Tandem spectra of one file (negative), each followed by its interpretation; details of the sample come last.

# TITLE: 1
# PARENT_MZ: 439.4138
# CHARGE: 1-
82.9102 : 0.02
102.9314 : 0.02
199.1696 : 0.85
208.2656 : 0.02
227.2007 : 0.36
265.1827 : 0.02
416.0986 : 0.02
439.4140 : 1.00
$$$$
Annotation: Precursor ion composition C28H55O3-; no structure assigned. Elutes at 5.0 min. Energy setting: 35.
Annotated peaks: 199.1696 C12H23O2-; 227.2007 C14H27O2-; 439.4140 C28H55O3- (precursor)

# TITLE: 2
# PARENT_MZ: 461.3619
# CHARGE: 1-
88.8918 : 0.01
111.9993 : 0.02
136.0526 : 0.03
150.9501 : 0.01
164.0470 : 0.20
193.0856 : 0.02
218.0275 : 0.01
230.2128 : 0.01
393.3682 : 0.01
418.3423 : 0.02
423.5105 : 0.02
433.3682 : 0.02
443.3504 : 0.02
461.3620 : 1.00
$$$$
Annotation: Composition C29H49O4-; not identified further. Elutes at 5.0 min. Energy setting: 35.
Annotated peaks: 136.0526 C8H8O2-•; 164.0470 C9H8O3-•; 193.0856 C11H13O3-; 443.3504 C29H47O3-; 461.3620 C29H49O4- (precursor)

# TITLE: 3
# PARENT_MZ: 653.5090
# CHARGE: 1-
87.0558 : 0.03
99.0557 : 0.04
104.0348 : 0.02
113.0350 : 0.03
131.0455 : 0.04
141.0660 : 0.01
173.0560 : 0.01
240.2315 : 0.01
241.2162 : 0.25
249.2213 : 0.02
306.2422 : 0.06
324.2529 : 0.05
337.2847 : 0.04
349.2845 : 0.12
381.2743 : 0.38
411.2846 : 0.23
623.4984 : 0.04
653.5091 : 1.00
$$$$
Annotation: Composition C37H69N2O7-; not identified further. Likely class: Carboxylic acids and derivatives. Elutes at 5.0 min. Energy setting: 35.
Annotated peaks: 87.0558 C3H7N2O-; 99.0557 C4H7N2O-; 104.0348 C3H6NO3-; 113.0350 C4H5N2O2-; 131.0455 C4H7N2O3-; 241.2162 C15H29O2-; 249.2213 C17H29O-; 306.2422 C19H32NO2-; 324.2529 C19H34NO3-; 337.2847 C20H37N2O2-; 349.2845 C21H37N2O2-; 381.2743 C21H37N2O4-; 411.2846 C22H39N2O5-; 623.4984 C36H67N2O6-; 653.5091 C37H69N2O7- (precursor)

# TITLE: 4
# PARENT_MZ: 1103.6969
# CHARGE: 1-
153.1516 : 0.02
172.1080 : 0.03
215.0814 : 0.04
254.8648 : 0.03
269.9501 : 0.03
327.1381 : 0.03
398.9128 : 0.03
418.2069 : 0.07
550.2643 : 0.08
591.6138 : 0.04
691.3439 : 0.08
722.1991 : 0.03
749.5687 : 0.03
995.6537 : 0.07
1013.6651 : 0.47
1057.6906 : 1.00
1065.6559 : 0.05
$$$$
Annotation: No annotation. Elutes at 5.0 min. Energy setting: 35.

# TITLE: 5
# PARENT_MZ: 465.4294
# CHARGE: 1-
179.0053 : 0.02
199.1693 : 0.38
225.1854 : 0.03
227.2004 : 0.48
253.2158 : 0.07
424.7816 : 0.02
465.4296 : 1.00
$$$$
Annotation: Ion formula probably C30H57O3-. Elutes at 5.0 min. Energy setting: 35.
Candidates for C30H58O3 [M-H]-, with the chance of each: [(Z,12R)-12-hydroxyoctadec-9-enyl] dodecanoate, CCCCCCCCCCCC(=O)OCCCCCCCCC=CCC(O)CCCCCC, p=16%; dodecanoyl octadecanoate, CCCCCCCCCCCCCCCCCC(=O)OC(=O)CCCCCCCCCCC, p=5%; tetradecanoyl hexadecanoate, CCCCCCCCCCCCCCCC(=O)OC(=O)CCCCCCCCCCCCC, p=3%; none of these, p=76%
Annotated peaks: 199.1693 C12H23O2-; 225.1854 C14H25O2-; 227.2004 C14H27O2-; 253.2158 C16H29O2-; 465.4296 C30H57O3- (precursor)

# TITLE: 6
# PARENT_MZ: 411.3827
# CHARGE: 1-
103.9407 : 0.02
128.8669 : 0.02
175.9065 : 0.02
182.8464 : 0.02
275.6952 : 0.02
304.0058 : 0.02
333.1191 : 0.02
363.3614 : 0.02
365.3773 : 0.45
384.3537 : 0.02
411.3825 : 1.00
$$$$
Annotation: Composition C26H51O3-; not identified further. Elutes at 5.0 min. Energy setting: 35.
Annotated peaks: 363.3614 C25H47O-; 365.3773 C25H49O-; 411.3825 C26H51O3- (precursor)

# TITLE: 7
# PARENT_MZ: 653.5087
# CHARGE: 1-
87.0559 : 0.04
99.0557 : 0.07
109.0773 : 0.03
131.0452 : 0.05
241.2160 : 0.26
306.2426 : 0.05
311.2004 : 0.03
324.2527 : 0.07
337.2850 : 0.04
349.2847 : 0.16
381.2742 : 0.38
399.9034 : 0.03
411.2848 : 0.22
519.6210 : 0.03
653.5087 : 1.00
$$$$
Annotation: Composition C37H69N2O7-; not identified further. Likely class: Carboxylic acids and derivatives. Elutes at 5.1 min. Energy setting: 35.
Annotated peaks: 87.0559 C3H7N2O-; 99.0557 C4H7N2O-; 109.0773 C6H9N2-; 131.0452 C4H7N2O3-; 241.2160 C15H29O2-; 306.2426 C19H32NO2-; 311.2004 C21H27O2-; 324.2527 C19H34NO3-; 337.2850 C20H37N2O2-; 349.2847 C21H37N2O2-; 381.2742 C21H37N2O4-; 411.2848 C22H39N2O5-; 653.5087 C37H69N2O7- (precursor)

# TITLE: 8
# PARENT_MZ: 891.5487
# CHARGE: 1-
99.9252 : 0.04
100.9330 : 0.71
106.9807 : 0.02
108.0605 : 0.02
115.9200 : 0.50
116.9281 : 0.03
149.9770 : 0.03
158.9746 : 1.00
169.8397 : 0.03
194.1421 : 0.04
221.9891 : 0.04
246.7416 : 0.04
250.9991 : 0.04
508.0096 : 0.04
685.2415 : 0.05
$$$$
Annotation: Not annotated. Elutes at 5.1 min. Energy setting: 35.

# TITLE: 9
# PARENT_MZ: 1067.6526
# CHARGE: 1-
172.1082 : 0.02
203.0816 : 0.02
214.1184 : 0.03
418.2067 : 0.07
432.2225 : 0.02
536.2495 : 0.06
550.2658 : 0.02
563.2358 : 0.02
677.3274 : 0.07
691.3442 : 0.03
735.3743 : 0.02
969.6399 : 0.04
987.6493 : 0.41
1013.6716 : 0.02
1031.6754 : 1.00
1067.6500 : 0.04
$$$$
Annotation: Unassigned. Elutes at 5.1 min. Energy setting: 35.

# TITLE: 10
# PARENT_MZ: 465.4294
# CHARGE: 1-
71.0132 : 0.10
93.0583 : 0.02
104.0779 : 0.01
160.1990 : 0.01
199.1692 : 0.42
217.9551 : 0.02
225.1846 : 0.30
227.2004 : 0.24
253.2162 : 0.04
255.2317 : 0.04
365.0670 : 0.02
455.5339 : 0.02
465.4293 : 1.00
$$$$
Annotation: Composition C30H57O3-; not identified further. Elutes at 5.1 min. Energy setting: 35.
Annotated peaks: 71.0132 C3H3O2-; 199.1692 C12H23O2-; 225.1846 C14H25O2-; 227.2004 C14H27O2-; 253.2162 C16H29O2-; 255.2317 C16H31O2-; 465.4293 C30H57O3- (precursor)

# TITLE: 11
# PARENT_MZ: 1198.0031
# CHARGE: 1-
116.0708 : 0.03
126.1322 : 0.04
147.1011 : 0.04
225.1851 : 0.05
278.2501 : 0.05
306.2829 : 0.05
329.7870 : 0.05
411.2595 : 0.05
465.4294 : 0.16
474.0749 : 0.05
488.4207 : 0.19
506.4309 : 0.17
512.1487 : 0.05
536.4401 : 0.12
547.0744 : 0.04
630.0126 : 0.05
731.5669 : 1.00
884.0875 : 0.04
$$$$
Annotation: Unassigned. Elutes at 5.1 min. Energy setting: 35.

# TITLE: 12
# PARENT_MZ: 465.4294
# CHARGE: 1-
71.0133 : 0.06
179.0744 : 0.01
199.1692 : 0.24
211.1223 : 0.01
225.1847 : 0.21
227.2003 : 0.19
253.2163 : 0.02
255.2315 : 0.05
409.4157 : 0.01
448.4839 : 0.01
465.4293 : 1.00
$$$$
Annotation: Composition C30H57O3-; not identified further. Elutes at 5.2 min. Energy setting: 35.
Annotated peaks: 71.0133 C3H3O2-; 199.1692 C12H23O2-; 225.1847 C14H25O2-; 227.2003 C14H27O2-; 253.2163 C16H29O2-; 255.2315 C16H31O2-; 465.4293 C30H57O3- (precursor)

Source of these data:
Species: Homo sapiens
Mass spectrometer: Obitrap ID-X Tribrid
This injection: material: tibial bone; decomposition stage: Skeletonised; time: 872 days post-mortem; method: HILIC, negative ESI, metabolomics; clinical group: deceased body donor
Title: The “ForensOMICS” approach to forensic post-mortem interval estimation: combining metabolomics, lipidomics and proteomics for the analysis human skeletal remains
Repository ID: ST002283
